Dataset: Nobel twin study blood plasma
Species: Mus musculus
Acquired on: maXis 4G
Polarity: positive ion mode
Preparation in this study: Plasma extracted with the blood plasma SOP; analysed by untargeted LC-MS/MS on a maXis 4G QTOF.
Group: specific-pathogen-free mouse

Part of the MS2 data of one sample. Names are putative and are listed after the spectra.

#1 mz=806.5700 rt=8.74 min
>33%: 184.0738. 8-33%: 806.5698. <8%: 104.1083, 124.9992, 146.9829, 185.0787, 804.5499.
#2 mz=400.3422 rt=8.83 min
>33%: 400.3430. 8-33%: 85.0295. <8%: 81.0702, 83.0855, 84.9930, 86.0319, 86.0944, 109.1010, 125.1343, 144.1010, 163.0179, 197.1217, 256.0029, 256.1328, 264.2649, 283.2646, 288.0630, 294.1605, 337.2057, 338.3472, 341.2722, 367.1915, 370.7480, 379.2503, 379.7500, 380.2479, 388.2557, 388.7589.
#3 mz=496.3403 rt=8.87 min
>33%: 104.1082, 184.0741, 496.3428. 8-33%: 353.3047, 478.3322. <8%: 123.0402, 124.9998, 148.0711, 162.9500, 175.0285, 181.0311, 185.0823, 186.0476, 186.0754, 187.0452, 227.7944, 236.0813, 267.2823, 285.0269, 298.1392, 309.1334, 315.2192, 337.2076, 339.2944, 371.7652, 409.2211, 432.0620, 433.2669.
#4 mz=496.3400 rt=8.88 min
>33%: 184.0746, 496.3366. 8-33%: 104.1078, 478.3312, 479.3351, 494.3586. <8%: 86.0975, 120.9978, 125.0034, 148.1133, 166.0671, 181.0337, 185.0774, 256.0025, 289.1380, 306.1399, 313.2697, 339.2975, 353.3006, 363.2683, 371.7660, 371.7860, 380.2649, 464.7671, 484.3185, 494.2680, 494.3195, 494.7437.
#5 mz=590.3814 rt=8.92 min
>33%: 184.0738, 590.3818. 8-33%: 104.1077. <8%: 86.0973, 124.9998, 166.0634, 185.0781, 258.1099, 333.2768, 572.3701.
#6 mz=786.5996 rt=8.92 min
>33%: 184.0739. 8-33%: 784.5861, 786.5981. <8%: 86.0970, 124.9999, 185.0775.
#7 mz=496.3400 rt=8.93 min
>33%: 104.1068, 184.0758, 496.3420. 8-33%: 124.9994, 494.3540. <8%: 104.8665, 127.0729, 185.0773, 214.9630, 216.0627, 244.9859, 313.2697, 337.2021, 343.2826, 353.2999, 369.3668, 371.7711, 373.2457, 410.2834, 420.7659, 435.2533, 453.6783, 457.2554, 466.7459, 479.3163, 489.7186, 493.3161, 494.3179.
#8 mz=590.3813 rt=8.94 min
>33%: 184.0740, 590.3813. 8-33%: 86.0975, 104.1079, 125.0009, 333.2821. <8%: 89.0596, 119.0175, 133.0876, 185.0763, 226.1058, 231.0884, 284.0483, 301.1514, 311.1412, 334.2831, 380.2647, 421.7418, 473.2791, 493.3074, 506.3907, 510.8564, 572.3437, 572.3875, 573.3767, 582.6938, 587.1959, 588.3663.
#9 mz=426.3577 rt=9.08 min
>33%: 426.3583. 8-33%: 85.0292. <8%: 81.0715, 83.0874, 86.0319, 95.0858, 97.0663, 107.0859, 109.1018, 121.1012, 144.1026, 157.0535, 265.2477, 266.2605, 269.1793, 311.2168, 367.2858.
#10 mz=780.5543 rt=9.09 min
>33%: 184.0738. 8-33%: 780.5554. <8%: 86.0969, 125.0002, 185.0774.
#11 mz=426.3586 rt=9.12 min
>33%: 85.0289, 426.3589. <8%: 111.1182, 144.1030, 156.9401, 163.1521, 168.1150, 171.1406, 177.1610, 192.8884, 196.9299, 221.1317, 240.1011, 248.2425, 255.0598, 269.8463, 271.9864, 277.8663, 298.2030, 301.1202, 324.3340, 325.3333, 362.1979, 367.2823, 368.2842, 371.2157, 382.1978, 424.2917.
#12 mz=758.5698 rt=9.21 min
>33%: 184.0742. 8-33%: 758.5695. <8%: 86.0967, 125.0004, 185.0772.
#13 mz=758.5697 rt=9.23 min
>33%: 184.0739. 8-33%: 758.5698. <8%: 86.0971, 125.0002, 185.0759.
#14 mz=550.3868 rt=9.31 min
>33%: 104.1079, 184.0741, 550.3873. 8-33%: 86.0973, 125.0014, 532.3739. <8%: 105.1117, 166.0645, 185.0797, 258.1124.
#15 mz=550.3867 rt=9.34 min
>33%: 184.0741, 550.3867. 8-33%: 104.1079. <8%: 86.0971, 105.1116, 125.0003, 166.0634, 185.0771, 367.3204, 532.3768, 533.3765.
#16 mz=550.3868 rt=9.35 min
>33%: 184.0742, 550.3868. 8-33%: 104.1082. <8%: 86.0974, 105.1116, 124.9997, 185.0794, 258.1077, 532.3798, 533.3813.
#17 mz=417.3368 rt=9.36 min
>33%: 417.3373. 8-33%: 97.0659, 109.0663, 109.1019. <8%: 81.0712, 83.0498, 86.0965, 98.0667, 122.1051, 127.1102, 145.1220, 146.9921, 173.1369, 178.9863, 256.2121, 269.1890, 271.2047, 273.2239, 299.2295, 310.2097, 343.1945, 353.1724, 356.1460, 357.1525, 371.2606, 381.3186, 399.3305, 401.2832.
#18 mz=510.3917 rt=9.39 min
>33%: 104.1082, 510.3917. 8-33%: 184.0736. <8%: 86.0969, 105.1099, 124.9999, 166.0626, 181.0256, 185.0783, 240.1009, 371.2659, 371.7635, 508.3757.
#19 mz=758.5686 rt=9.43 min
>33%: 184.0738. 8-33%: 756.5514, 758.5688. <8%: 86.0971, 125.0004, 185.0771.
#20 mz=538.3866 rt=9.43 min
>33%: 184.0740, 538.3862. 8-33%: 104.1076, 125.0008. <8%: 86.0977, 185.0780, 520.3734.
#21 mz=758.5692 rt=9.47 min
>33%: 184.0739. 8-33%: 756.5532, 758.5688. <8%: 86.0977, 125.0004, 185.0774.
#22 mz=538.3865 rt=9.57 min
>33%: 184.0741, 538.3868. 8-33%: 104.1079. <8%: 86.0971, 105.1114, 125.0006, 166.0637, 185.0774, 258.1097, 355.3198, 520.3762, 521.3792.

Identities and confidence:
1 (806.5700): Likely formula C46H80NO8P ([M+H]+, ion C46H81NO8P+). Likely class: Glycerophospholipids.
Peak assignments: 184.0738 C5H15NO4P+; 806.5698 C46H81NO8P+ (precursor)
2 (400.3422): Ion formula C23H46NO4+; adduct and structure open. Likely class: Fatty Acyls.
Peak assignments: 81.0702 C6H9+; 85.0295 C4H5O2+; 109.1010 C8H13+; 283.2646 C18H35O2+ loss of C5H11NO2; 341.2722 C20H37O4+ loss of C3H9N; 400.3430 C23H46NO4+ (precursor)
3 (496.3403): lysophosphatidylcholine; LPC 16:0; C24H50NO7P; [M+H]+. Branching and the place of the chain on the backbone are not determined.
Peak assignments: 104.1082 C5H14NO+; 124.9998 C2H6O4P+; 184.0741 C5H15NO4P+; 478.3322 C24H49NO6P+ loss of H2O; 496.3428 C24H51NO7P+ (precursor)
4 (496.3400): [M+H]+ of LPC 16:0, C24H50NO7P (rule-based lipid annotation). The spectrum gives chain length, not branching or attachment site.
Peak assignments: 86.0975 C5H12N+; 104.1078 C5H14NO+; 184.0746 C5H15NO4P+; 478.3312 C24H49NO6P+ loss of H2O; 496.3366 C24H51NO7P+ (precursor)
5 (590.3814): Level 3: related to LPC 18:2, with +C4H6O (+70.0419 Da). Likely C30H56NO8P, observed as [M+H]+.
Peak assignments: 86.0973 C5H12N+; 104.1077 C5H14NO+; 124.9998 C2H6O4P+; 166.0634 C5H13NO3P+; 184.0738 C5H15NO4P+; 590.3818 C30H57NO8P+ (precursor)
6 (786.5996): PC 36:2, C44H84NO8P, [M+H]+; phosphatidylcholine by its class-specific fragments. Only the total of carbons and double bonds is known.
Peak assignments: 124.9999 C2H6O4P+; 184.0739 C5H15NO4P+; 786.5981 C44H85NO8P+ (precursor)
7 (496.3400): [M+H]+ of LPC 16:0, C24H50NO7P (rule-based lipid annotation).
Peak assignments: 104.1068 C5H14NO+; 184.0758 C12H10NO+; 410.2834 C23H41NO3P+ loss of CH10O4; 479.3163 C24H48O7P+ loss of NH3; 496.3420 C24H51NO7P+ (precursor)
8 (590.3813): Likely formula C30H56NO8P ([M+H]+, ion C30H57NO8P+). Likely class: Glycerophospholipids.
Candidates for C30H56NO8P [M+H]+, with the chance of each: CCCCCc1oc(CCCCCCCCCCC(=O)OCC(O)COP(=O)([O-])OCC[N+](C)(C)C)c(C)c1C (in silico) 13%; CCCCCc1oc(CCCCCCCCCCC(=O)OC(CO)COP(=O)([O-])OCC[N+](C)(C)C)c(C)c1C (in silico) 7%; other 80%
Peak assignments: 86.0975 C5H12N+; 104.1079 C5H14NO+; 125.0009 C2H6O4P+; 184.0740 C5H15NO4P+; 333.2821 C22H37O2+; 590.3813 C30H57NO8P+ (precursor)
9 (426.3577): Level 3: CAR 18:1 | C25H47NO4 | [M+H]+. The chain is known only by its carbons and double bonds.
Peak assignments: 85.0292 C4H5O2+; 121.1012 C9H13+; 367.2858 C22H39O4+ loss of C3H9N; 426.3583 C25H48NO4+ (precursor)
10 (780.5543): Likely formula C44H78NO8P ([M+H]+, ion C44H79NO8P+). Likely class: Glycerophospholipids. Confidence 1.00.
Peak assignments: 125.0002 C2H6O4P+; 184.0738 C5H15NO4P+; 780.5554 C44H79NO8P+ (precursor)
11 (426.3586): Ion formula C25H48NO4+; adduct and structure open. Likely class: Fatty Acyls. Confidence 1.00.
Peak assignments: 85.0289 C4H5O2+; 144.1030 C7H14NO2+; 298.2030 C16H28NO4+ loss of C9H20; 426.3589 C25H48NO4+ (precursor)
12 (758.5698): Lipid: PC 34:2 (C42H80NO8P, [M+H]+).
Peak assignments: 125.0004 C2H6O4P+; 184.0742 C5H15NO4P+; 758.5695 C42H81NO8P+ (precursor)
13 (758.5697): [M+H]+ of PC 34:2, C42H80NO8P (rule-based lipid annotation).
Peak assignments: 125.0002 C2H6O4P+; 184.0739 C5H15NO4P+; 758.5698 C42H81NO8P+ (precursor)
14 (550.3868): lysophosphatidylcholine; LPC 20:1; C28H56NO7P; [M+H]+.
Peak assignments: 86.0973 C5H12N+; 104.1079 C5H14NO+; 125.0014 C2H6O4P+; 166.0645 C5H13NO3P+; 184.0741 C5H15NO4P+; 550.3873 C28H57NO7P+ (precursor)
15 (550.3867): Lipid: LPC 20:1 (C28H56NO7P, [M+H]+).
Peak assignments: 86.0971 C5H12N+; 104.1079 C5H14NO+; 125.0003 C2H6O4P+; 184.0741 C5H15NO4P+; 532.3768 C28H55NO6P+ loss of H2O; 550.3867 C28H57NO7P+ (precursor)
16 (550.3868): lysophosphatidylcholine; LPC 20:1; C28H56NO7P; [M+H]+.
Peak assignments: 104.1082 C5H14NO+; 124.9997 C2H6O4P+; 184.0742 C5H15NO4P+; 532.3798 C28H55NO6P+ loss of H2O; 550.3868 C28H57NO7P+ (precursor)
17 (417.3368): Ion formula C27H45O3+; adduct and structure open. Likely class: Steroids and steroid derivatives.
Candidates for C27H44O3 [M+H]+, with the chance of each: CC(CCCC(C)C1CCC2C3CCC4=CC(=O)CCC4(C)C3CCC12C)C(O)O 5%; 20,22-Dihydroxycholest-4-en-3-one, CC(C)CCC(O)C(C)(O)C1CCC2C3CCC4=CC(=O)CCC4(C)C3CCC21C 4%; 7alpha,26-dihydroxycholest-4-en-3-one, CC(CO)CCCC(C)C1CCC2C3C(O)CC4=CC(=O)CCC4(C)C3CCC12C 4%; CC(C(O)CCC(C)(C)O)C1CCC2C3CCC4=CC(=O)CCC4(C)C3CCC12C 4%; other 83%
Peak assignments: 81.0712 C6H9+; 83.0498 C5H7O+; 97.0659 C6H9O+; 109.0663 C7H9O+; 109.1019 C8H13+; 273.2239 C19H29O+ loss of C8H16O2; 381.3186 C27H41O+ loss of 2 H2O; 417.3373 C27H45O3+ (precursor)
18 (510.3917): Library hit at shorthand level: LPC O-18:0 | C26H56NO6P | [M+H]+. (ether lysophosphatidylcholine).
Peak assignments: 86.0969 C5H12N+; 104.1082 C5H14NO+; 124.9999 C2H6O4P+; 184.0736 C5H15NO4P+; 510.3917 C26H57NO6P+ (precursor)
19 (758.5686): [M+H]+ of PC 34:2, C42H80NO8P (rule-based lipid annotation).
Peak assignments: 125.0004 C2H6O4P+; 184.0738 C5H15NO4P+; 758.5688 C42H81NO8P+ (precursor)
20 (538.3866): Fragments are those of a lysophosphatidylcholine. Mass fits LPC 19:0, C27H56NO7P, as [M+H]+.
Peak assignments: 86.0977 C5H12N+; 104.1076 C5H14NO+; 125.0008 C2H6O4P+; 184.0740 C5H15NO4P+; 538.3862 C27H57NO7P+ (precursor)
21 (758.5692): Fragments are those of a phosphatidylcholine. Mass fits PC 34:2, C42H80NO8P, as [M+H]+.
Peak assignments: 125.0004 C2H6O4P+; 184.0739 C5H15NO4P+; 758.5688 C42H81NO8P+ (precursor)
22 (538.3865): Lipid: LPC 19:0 (C27H56NO7P, [M+H]+).
Peak assignments: 86.0971 C5H12N+; 104.1079 C5H14NO+; 125.0006 C2H6O4P+; 184.0741 C5H15NO4P+; 520.3762 C27H55NO6P+ loss of H2O; 538.3868 C27H57NO7P+ (precursor)
